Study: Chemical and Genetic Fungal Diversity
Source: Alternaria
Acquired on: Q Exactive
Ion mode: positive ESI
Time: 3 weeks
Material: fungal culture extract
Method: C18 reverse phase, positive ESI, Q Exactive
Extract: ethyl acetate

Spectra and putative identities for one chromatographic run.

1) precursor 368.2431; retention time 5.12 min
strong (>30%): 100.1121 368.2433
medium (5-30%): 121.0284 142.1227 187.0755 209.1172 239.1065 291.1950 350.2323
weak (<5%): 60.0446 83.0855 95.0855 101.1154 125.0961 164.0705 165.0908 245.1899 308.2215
Ion formula C20H34NO5+; adduct and structure open. Estimated probability 1.00.
Peaks: 368.2433: precursor; 350.2323: C20H32NO4+ (H2O lost); 291.1950: C18H27O3+ (C2H7NO2 lost); 209.1172: C12H17O3+; 187.0755: C12H11O2+; 164.0705: C9H10NO2+; 142.1227: C8H16NO+; 121.0284: C7H5O2+; 100.1121: C6H14N+

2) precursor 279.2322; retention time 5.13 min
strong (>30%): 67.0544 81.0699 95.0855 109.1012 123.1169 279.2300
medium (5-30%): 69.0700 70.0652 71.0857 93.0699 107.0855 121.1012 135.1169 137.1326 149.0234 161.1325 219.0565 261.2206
Lipid FA 18:2;O (C18H32O3, [M+H-H2O]+), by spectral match. Only the carbons, unsaturation and extra oxygens of the chain are known. Belongs to fatty acid.
Peaks: 279.2300: precursor; 261.2206: C18H29O+ (H2O lost); 161.1325: C12H17+; 137.1326: C10H17+; 135.1169: C10H15+; 123.1169: C9H15+; 121.1012: C9H13+; 109.1012: C8H13+; 107.0855: C8H11+; 95.0855: C7H11+; 93.0699: C7H9+; 81.0699: C6H9+; 71.0857: C5H11+; 69.0700: C5H9+; 67.0544: C5H7+

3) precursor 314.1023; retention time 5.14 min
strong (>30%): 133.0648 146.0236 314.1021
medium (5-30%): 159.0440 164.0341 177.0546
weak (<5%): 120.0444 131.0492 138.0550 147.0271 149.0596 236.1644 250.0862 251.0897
Ion formula probably C17H16NO5+. Estimated probability 0.65.
Peaks: 314.1021: precursor; 177.0546: C10H9O3+; 164.0341: C8H6NO3+; 159.0440: C10H7O2+; 133.0648: C9H9O+; 120.0444: C7H6NO+

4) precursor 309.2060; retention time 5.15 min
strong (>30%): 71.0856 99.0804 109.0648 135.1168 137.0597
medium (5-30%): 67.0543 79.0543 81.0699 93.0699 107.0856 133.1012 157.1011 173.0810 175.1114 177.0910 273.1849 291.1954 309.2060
Ion formula C18H29O4+; adduct and structure open. Estimated probability 1.00.
Peaks: 309.2060: precursor; 291.1954: C18H27O3+ (H2O lost); 273.1849: C18H25O2+ (2 H2O lost); 177.0910: C11H13O2+; 175.1114: C12H15O+; 173.0810: C8H13O4+; 157.1011: C12H13+; 137.0597: C8H9O2+; 135.1168: C10H15+; 133.1012: C10H13+; 109.0648: C7H9O+; 107.0856: C8H11+; 99.0804: C6H11O+; 93.0699: C7H9+; 81.0699: C6H9+; 79.0543: C6H7+; 71.0856: C5H11+; 67.0543: C5H7+

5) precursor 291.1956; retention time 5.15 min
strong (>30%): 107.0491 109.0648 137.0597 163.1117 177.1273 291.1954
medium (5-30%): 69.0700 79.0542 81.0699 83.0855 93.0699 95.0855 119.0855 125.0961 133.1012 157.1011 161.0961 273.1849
Ion formula C18H27O3+; adduct and structure open. Estimated probability 1.00. Possibly an in-source product of 4.
Peaks: 291.1954: precursor; 273.1849: C18H25O2+ (H2O lost); 177.1273: C12H17O+; 163.1117: C11H15O+; 161.0961: C11H13O+; 157.1011: C12H13+; 137.0597: C8H9O2+; 133.1012: C10H13+; 125.0961: C8H13O+; 119.0855: C9H11+; 109.0648: C7H9O+; 107.0491: C7H7O+; 95.0855: C7H11+; 93.0699: C7H9+; 83.0855: C6H11+; 81.0699: C6H9+; 79.0542: C6H7+; 69.0700: C5H9+

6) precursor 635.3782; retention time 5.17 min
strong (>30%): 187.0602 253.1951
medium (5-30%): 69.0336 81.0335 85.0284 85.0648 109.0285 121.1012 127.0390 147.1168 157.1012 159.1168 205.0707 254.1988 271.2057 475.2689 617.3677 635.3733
C35H55O10+; most likely C35H54O10 as [M+H]+. No structure assigned. Class: Steroids and steroid derivatives. Estimated probability 0.98.
Peaks: 635.3733: precursor; 617.3677: C35H53O9+ (H2O lost); 475.2689: C27H39O7+; 271.2057: C19H27O+; 253.1951: C19H25+; 205.0707: C8H13O6+; 187.0602: C8H11O5+; 159.1168: C12H15+; 157.1012: C12H13+; 147.1168: C11H15+; 127.0390: C6H7O3+; 121.1012: C9H13+; 109.0285: C6H5O2+; 85.0648: C5H9O+; 85.0284: C4H5O2+; 81.0335: C5H5O+; 69.0336: C4H5O+

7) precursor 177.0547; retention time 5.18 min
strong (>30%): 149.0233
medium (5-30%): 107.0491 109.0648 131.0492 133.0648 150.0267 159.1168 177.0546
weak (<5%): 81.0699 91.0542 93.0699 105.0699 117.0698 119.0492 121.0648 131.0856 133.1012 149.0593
Ion formula C10H9O3+; adduct and structure open. Estimated probability 0.96.
Peaks: 177.0546: precursor; 149.0593: C9H9O2+ (CO lost); 149.0233: C8H5O3+ (C2H4 lost); 133.0648: C9H9O+ (CO2 lost); 131.0492: C9H7O+ (CH2O2 lost); 119.0492: C8H7O+ (C2H2O2 lost); 107.0491: C7H7O+ (C3H2O2 lost); 105.0699: C8H9+ (C2O3 lost)

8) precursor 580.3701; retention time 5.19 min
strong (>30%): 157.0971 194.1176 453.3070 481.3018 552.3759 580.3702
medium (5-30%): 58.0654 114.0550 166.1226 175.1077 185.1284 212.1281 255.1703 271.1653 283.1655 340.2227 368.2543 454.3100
[M+H]+, C29H49N5O7, CCC(C)C1NC(=O)C2CCCN2C(=O)C(CC(C)C)OC(=O)CCNC(=O)C(C)N(C)C(=O)C(C(C)C)NC1=O, 3-L-Valinedestruxin B [level 2] No standard was run, so an isomer is possible. Belongs to Peptidomimetics.
Peaks: 580.3702: precursor; 552.3759: C28H50N5O6+ (CO lost); 481.3018: C24H41N4O6+ (C5H9NO lost); 453.3070: C23H41N4O5+; 368.2543: C19H34N3O4+; 340.2227: C17H30N3O4+; 283.1655: C14H23N2O4+; 271.1653: C13H23N2O4+; 255.1703: C13H23N2O3+; 212.1281: C11H18NO3+; 194.1176: C11H16NO2+; 185.1284: C9H17N2O2+; 175.1077: C7H15N2O3+; 157.0971: C7H13N2O2+; 114.0550: C5H8NO2+; 58.0654: C3H8N+

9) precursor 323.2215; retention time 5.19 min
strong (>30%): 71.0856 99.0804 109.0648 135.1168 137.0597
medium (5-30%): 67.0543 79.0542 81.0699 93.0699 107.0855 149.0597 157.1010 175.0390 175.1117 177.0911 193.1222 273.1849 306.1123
Ion formula C19H31O4+; adduct and structure open. Estimated probability 0.99.
Peaks: 273.1849: C18H25O2+ (CH6O2 lost); 193.1222: C12H17O2+; 177.0911: C11H13O2+; 175.1117: C12H15O+; 157.1010: C12H13+; 149.0597: C9H9O2+; 137.0597: C8H9O2+; 135.1168: C10H15+; 109.0648: C7H9O+; 107.0855: C8H11+; 99.0804: C6H11O+; 93.0699: C7H9+; 81.0699: C6H9+; 79.0542: C6H7+; 71.0856: C5H11+; 67.0543: C5H7+

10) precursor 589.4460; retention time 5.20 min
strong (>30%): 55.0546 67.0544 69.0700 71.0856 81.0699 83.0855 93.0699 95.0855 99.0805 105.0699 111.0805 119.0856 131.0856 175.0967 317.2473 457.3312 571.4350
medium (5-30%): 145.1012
Ion formula C36H61O6+; adduct and structure open. Estimated probability 0.95.
Peaks: 571.4350: C36H59O5+ (H2O lost); 457.3312: C29H45O4+; 317.2473: C21H33O2+; 175.0967: C8H15O4+; 145.1012: C11H13+; 131.0856: C10H11+; 119.0856: C9H11+; 111.0805: C7H11O+; 105.0699: C8H9+; 99.0805: C6H11O+; 95.0855: C7H11+; 93.0699: C7H9+; 83.0855: C6H11+; 81.0699: C6H9+; 71.0856: C5H11+; 69.0700: C5H9+; 67.0544: C5H7+; 55.0546: C4H7+

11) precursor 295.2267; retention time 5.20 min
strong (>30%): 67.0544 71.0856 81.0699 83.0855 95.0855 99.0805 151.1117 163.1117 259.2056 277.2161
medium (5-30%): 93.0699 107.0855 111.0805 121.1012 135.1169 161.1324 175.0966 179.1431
Ion formula C18H31O3+; adduct and structure open. Estimated probability 1.00.
Peaks: 277.2161: C18H29O2+ (H2O lost); 259.2056: C18H27O+ (2 H2O lost); 179.1431: C12H19O+; 163.1117: C11H15O+; 161.1324: C12H17+; 151.1117: C10H15O+; 135.1169: C10H15+; 121.1012: C9H13+; 111.0805: C7H11O+; 107.0855: C8H11+; 99.0805: C6H11O+; 95.0855: C7H11+; 93.0699: C7H9+; 83.0855: C6H11+; 81.0699: C6H9+; 71.0856: C5H11+; 67.0544: C5H7+

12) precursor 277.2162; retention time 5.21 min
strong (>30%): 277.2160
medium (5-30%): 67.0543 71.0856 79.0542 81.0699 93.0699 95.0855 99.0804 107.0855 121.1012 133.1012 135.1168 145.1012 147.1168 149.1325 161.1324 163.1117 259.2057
Ion formula C18H29O2+; adduct and structure open. Estimated probability 1.00.
Peaks: 277.2160: precursor; 259.2057: C18H27O+ (H2O lost); 163.1117: C11H15O+; 161.1324: C12H17+; 149.1325: C11H17+; 147.1168: C11H15+; 145.1012: C11H13+; 135.1168: C10H15+; 133.1012: C10H13+; 121.1012: C9H13+; 107.0855: C8H11+; 99.0804: C6H11O+; 95.0855: C7H11+; 93.0699: C7H9+; 81.0699: C6H9+; 79.0542: C6H7+; 71.0856: C5H11+; 67.0543: C5H7+

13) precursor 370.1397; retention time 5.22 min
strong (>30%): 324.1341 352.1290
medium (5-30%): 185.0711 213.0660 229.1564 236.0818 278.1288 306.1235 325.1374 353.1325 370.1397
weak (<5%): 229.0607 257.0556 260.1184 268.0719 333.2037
C19H20N3O5+; most likely C19H19N3O5 as [M+H]+. No structure assigned. Estimated probability 1.00.
Peaks: 370.1397: precursor; 352.1290: C19H18N3O4+ (H2O lost); 324.1341: C18H18N3O3+ (CH2O2 lost); 306.1235: C18H16N3O2+ (CH2O2 + H2O lost); 278.1288: C17H16N3O+ (C2H4O4 lost); 236.0818: C14H10N3O+; 213.0660: C12H9N2O2+; 185.0711: C11H9N2O+

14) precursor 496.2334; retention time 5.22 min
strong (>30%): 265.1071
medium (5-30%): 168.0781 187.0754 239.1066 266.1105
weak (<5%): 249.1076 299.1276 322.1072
Not annotated.

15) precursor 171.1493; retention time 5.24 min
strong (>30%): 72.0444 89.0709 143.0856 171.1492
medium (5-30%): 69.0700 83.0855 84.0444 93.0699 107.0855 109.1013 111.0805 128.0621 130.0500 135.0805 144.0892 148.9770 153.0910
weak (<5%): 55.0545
C9H19N2O+; most likely C9H18N2O as [M+H]+. No structure assigned. Estimated probability 0.91.
Peaks: 171.1492: precursor; 111.0805: C7H11O+ (C2H8N2 lost); 109.1013: C8H13+ (CH6N2O lost); 107.0855: C8H11+ (CH8N2O lost); 93.0699: C7H9+ (C2H10N2O lost); 89.0709: C3H9N2O+ (C6H10 lost); 84.0444: C4H6NO+ (C5H13N lost); 83.0855: C6H11+ (C3H8N2O lost); 72.0444: C3H6NO+ (C6H13N lost); 69.0700: C5H9+; 55.0545: C4H7+
Ranked candidates for C9H18N2O [M+H]+: 0.15 3-Cyclohexyl-1,1-dimethylurea, CN(C)C(=O)NC1CCCCC1; 0.85 something else

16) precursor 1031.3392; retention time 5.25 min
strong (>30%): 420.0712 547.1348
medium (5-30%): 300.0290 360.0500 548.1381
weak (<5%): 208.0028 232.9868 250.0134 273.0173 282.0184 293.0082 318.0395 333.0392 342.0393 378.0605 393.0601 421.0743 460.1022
Unassigned.

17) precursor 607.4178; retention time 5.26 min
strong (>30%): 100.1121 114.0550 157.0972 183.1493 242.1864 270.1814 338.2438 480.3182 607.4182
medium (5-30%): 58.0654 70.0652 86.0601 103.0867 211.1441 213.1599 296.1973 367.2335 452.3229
C31H55N6O6+; most likely C31H54N6O6 as [M+H]+. No structure assigned. Estimated probability 0.99.
Peaks: 607.4182: precursor; 480.3182: C24H42N5O5+; 452.3229: C23H42N5O4+; 367.2335: C18H31N4O4+; 338.2438: C18H32N3O3+; 296.1973: C15H26N3O3+; 270.1814: C13H24N3O3+; 242.1864: C12H24N3O2+; 213.1599: C11H21N2O2+; 211.1441: C11H19N2O2+; 183.1493: C10H19N2O+; 157.0972: C7H13N2O2+; 114.0550: C5H8NO2+; 103.0867: C4H11N2O+; 100.1121: C6H14N+; 86.0601: C4H8NO+; 70.0652: C4H8N+; 58.0654: C3H8N+

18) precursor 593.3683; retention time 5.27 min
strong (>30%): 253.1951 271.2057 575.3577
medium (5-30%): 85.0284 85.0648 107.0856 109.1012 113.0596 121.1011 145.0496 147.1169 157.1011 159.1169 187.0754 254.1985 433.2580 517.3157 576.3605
Ion formula C33H53O9+; adduct and structure open. Class: Steroids and steroid derivatives. Estimated probability 1.00.
Peaks: 575.3577: C33H51O8+ (H2O lost); 517.3157: C30H45O7+ (C3H8O2 lost); 433.2580: C25H37O6+; 271.2057: C19H27O+; 253.1951: C19H25+; 187.0754: C12H11O2+; 159.1169: C12H15+; 157.1011: C12H13+; 147.1169: C11H15+; 145.0496: C6H9O4+; 121.1011: C9H13+; 113.0596: C6H9O2+; 109.1012: C8H13+; 107.0856: C8H11+; 85.0648: C5H9O+; 85.0284: C4H5O2+

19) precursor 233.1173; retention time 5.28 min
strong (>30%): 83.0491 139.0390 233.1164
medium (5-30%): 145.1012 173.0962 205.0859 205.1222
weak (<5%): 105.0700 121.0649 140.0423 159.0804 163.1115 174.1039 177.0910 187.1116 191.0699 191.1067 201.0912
Ion formula C14H17O3+; adduct and structure open. Estimated probability 1.00.
Peaks: 233.1164: precursor; 205.1222: C13H17O2+ (CO lost); 205.0859: C12H13O3+ (C2H4 lost); 177.0910: C11H13O2+ (C3H4O lost); 173.0962: C12H13O+ (C2H4O2 lost); 145.1012: C11H13+ (C3H4O3 lost); 139.0390: C7H7O3+ (C7H10 lost); 83.0491: C5H7O+

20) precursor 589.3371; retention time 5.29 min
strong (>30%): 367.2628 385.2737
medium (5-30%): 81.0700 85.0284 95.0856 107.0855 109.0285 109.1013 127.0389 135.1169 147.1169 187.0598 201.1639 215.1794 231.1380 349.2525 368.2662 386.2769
C33H49O9+; most likely C33H48O9 as [M+H]+. No structure assigned. Estimated probability 0.91.
Peaks: 385.2737: C25H37O3+; 367.2628: C25H35O2+; 349.2525: C25H33O+; 231.1380: C15H19O2+; 215.1794: C16H23+; 201.1639: C15H21+; 187.0598: C8H11O5+; 147.1169: C11H15+; 135.1169: C10H15+; 127.0389: C6H7O3+; 109.1013: C8H13+; 109.0285: C6H5O2+; 107.0855: C8H11+; 95.0856: C7H11+; 85.0284: C4H5O2+; 81.0700: C6H9+

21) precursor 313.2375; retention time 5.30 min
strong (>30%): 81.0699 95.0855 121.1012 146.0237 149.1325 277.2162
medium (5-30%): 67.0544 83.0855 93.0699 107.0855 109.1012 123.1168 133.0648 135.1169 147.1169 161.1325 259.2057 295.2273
Ion formula C18H33O4+; adduct and structure open. Estimated probability 1.00.
Peaks: 295.2273: C18H31O3+ (H2O lost); 277.2162: C18H29O2+ (2 H2O lost); 259.2057: C18H27O+ (3 H2O lost); 161.1325: C12H17+; 149.1325: C11H17+; 147.1169: C11H15+; 135.1169: C10H15+; 133.0648: C9H9O+; 123.1168: C9H15+; 121.1012: C9H13+; 109.1012: C8H13+; 107.0855: C8H11+; 95.0855: C7H11+; 93.0699: C7H9+; 83.0855: C6H11+; 81.0699: C6H9+; 67.0544: C5H7+

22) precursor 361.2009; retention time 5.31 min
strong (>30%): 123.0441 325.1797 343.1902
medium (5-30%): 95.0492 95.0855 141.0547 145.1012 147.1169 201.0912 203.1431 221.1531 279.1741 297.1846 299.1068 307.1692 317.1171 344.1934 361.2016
Ion formula C21H29O5+; adduct and structure open. Class: Prenol lipids. Estimated probability 1.00.
Peaks: 361.2016: precursor; 343.1902: C21H27O4+ (H2O lost); 325.1797: C21H25O3+ (2 H2O lost); 307.1692: C21H23O2+ (3 H2O lost); 297.1846: C20H25O2+ (CH2O2 + H2O lost); 279.1741: C20H23O+ (CH6O4 lost); 221.1531: C14H21O2+; 203.1431: C14H19O+; 201.0912: C13H13O2+; 147.1169: C11H15+; 145.1012: C11H13+; 141.0547: C7H9O3+; 123.0441: C7H7O2+; 95.0855: C7H11+; 95.0492: C6H7O+

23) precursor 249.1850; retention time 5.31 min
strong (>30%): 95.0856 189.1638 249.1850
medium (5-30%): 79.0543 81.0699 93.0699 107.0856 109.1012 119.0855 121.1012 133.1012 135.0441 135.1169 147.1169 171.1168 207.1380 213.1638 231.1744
Ion formula C16H25O2+; adduct and structure open. Estimated probability 1.00.
Peaks: 249.1850: precursor; 231.1744: C16H23O+ (H2O lost); 213.1638: C16H21+ (2 H2O lost); 207.1380: C13H19O2+ (C3H6 lost); 189.1638: C14H21+ (C2H4O2 lost); 171.1168: C13H15+ (C3H10O2 lost); 147.1169: C11H15+; 135.1169: C10H15+; 135.0441: C8H7O2+; 133.1012: C10H13+; 121.1012: C9H13+; 119.0855: C9H11+; 109.1012: C8H13+; 107.0856: C8H11+; 95.0856: C7H11+; 93.0699: C7H9+; 81.0699: C6H9+; 79.0543: C6H7+

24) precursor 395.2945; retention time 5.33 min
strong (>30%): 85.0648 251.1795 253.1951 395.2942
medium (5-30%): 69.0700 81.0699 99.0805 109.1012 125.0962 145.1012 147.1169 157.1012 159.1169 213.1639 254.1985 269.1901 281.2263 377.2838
Ion formula C27H39O2+; adduct and structure open. Class: Steroids and steroid derivatives. Estimated probability 1.00.
Peaks: 395.2942: precursor; 377.2838: C27H37O+ (H2O lost); 281.2263: C21H29+; 269.1901: C19H25O+; 253.1951: C19H25+; 251.1795: C19H23+; 213.1639: C16H21+; 159.1169: C12H15+; 157.1012: C12H13+; 147.1169: C11H15+; 145.1012: C11H13+; 125.0962: C8H13O+; 109.1012: C8H13+; 99.0805: C6H11O+; 85.0648: C5H9O+; 81.0699: C6H9+; 69.0700: C5H9+

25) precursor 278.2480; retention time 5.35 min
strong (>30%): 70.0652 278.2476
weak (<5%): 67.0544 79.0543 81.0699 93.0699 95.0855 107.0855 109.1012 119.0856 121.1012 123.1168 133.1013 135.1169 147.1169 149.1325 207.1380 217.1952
Ion formula C18H32NO+; adduct and structure open. Estimated probability 0.99.
Peaks: 278.2476: precursor; 217.1952: C16H25+ (C2H7NO lost); 147.1169: C11H15+; 133.1013: C10H13+; 121.1012: C9H13+; 107.0855: C8H11+; 95.0855: C7H11+; 93.0699: C7H9+; 81.0699: C6H9+; 70.0652: C4H8N+; 67.0544: C5H7+

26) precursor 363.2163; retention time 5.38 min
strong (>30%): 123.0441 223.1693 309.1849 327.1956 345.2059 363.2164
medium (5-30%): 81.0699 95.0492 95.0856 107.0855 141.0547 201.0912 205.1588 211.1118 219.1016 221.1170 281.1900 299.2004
Ion formula C21H31O5+; adduct and structure open. Class: Prenol lipids. Estimated probability 1.00.
Peaks: 363.2164: precursor; 345.2059: C21H29O4+ (H2O lost); 327.1956: C21H27O3+ (2 H2O lost); 309.1849: C21H25O2+ (3 H2O lost); 299.2004: C20H27O2+ (CH2O2 + H2O lost); 281.1900: C20H25O+ (CH6O4 lost); 223.1693: C14H23O2+; 221.1170: C13H17O3+; 219.1016: C13H15O3+; 205.1588: C14H21O+; 201.0912: C13H13O2+; 141.0547: C7H9O3+; 123.0441: C7H7O2+; 107.0855: C8H11+; 95.0856: C7H11+; 95.0492: C6H7O+; 81.0699: C6H9+

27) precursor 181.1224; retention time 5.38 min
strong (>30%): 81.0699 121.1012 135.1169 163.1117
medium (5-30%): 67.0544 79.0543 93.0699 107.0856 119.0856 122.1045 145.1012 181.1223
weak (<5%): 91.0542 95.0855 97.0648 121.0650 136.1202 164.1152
C11H17O2+; most likely C11H16O2 as [M+H]+. No structure assigned. Estimated probability 0.88.
Peaks: 181.1223: precursor; 163.1117: C11H15O+ (H2O lost); 145.1012: C11H13+ (2 H2O lost); 135.1169: C10H15+ (CH2O2 lost); 121.1012: C9H13+ (C2H4O2 lost); 121.0650: C8H9O+ (C3H8O lost); 119.0856: C9H11+ (C2H6O2 lost); 107.0856: C8H11+ (C3H6O2 lost); 93.0699: C7H9+ (C4H8O2 lost); 81.0699: C6H9+; 79.0543: C6H7+; 67.0544: C5H7+

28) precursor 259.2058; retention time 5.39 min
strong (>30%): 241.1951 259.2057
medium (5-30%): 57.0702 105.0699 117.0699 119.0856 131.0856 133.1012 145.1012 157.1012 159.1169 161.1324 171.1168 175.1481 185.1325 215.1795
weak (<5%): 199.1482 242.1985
Ion formula C18H27O+; adduct and structure open. Class: Fatty Acyls. Estimated probability 1.00.
Peaks: 259.2057: precursor; 241.1951: C18H25+ (H2O lost); 215.1795: C16H23+ (C2H4O lost); 199.1482: C15H19+ (C3H8O lost); 185.1325: C14H17+ (C4H10O lost); 175.1481: C13H19+ (C5H8O lost); 171.1168: C13H15+ (C5H12O lost); 161.1324: C12H17+ (C6H10O lost); 159.1169: C12H15+; 157.1012: C12H13+; 145.1012: C11H13+; 133.1012: C10H13+; 131.0856: C10H11+; 119.0856: C9H11+; 117.0699: C9H9+; 105.0699: C8H9+; 57.0702: C4H9+

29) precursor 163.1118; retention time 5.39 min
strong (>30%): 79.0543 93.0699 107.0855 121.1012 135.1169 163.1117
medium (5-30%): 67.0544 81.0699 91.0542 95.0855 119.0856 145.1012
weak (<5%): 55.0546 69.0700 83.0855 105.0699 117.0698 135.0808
Ion formula C11H15O+; adduct and structure open. Estimated probability 1.00.
Peaks: 163.1117: precursor; 145.1012: C11H13+ (H2O lost); 135.1169: C10H15+ (CO lost); 121.1012: C9H13+ (C2H2O lost); 119.0856: C9H11+ (C2H4O lost); 117.0698: C9H9+ (C2H6O lost); 107.0855: C8H11+ (C3H4O lost); 105.0699: C8H9+ (C3H6O lost); 95.0855: C7H11+ (C4H4O lost); 93.0699: C7H9+ (C4H6O lost); 91.0542: C7H7+ (C4H8O lost); 83.0855: C6H11+ (C5H4O lost); 81.0699: C6H9+ (C5H6O lost); 79.0543: C6H7+ (C5H8O lost); 69.0700: C5H9+ (C6H6O lost); 67.0544: C5H7+ (C6H8O lost); 55.0546: C4H7+
